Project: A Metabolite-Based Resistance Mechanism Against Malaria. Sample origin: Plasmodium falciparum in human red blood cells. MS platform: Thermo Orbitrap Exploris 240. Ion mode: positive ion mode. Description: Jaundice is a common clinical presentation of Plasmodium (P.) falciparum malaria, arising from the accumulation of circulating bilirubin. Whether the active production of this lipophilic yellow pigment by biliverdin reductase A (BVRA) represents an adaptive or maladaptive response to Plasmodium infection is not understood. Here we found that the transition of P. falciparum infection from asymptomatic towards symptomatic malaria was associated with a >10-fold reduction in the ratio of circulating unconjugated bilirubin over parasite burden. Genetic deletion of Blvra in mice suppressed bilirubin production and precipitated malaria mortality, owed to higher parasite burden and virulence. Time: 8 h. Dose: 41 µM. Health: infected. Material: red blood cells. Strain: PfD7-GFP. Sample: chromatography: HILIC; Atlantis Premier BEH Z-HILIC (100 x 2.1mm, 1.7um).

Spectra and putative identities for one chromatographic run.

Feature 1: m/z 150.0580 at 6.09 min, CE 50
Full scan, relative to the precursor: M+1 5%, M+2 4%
strong (>30%): 56.0494 [C3H6N+] 61.0106 [C2H5S+] 104.0527 [C4H10NS+] 133.0315 [C5H9O2S+]
medium (5-30%): 102.0548 [C4H8NO2+] 87.0266 [C4H7S+] 150.0577 [precursor] 74.0237 [C2H4NO2+]
weak (<5%): 74.0601 [C3H8NO+] 84.0444 [C4H6NO+]
Best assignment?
C5H11NO2S, seen as [M+H]+. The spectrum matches Methionine, CSCCC(N)C(=O)O (MSI level 2). Compound class: Carboxylic acids and derivatives.

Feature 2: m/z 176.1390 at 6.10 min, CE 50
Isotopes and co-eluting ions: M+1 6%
strong (>30%): 118.0866 [C5H12NO2+] 119.0899 45.0334 [C2H5O+] 80.0685
What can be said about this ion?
Ion formula C7H18N3O2+; adduct and structure open. (p = 0.93).
Chance of each structure for C7H17N3O2 [M+H]+: 3-[bis(2-hydroxyethyl)amino]propanimidamide, N=C(N)CCN(CCO)CCO 0.23 | something else 0.77

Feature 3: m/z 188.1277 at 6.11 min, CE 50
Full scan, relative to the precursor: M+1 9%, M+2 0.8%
strong (>30%): 188.1280 [precursor] 58.0651 [C3H8N+]
medium (5-30%): 114.0912 [C6H12NO+]
weak (<5%): 170.1170 146.0601
What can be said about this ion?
Ion formula C9H18NO3+; adduct and structure open. (p = 0.99)
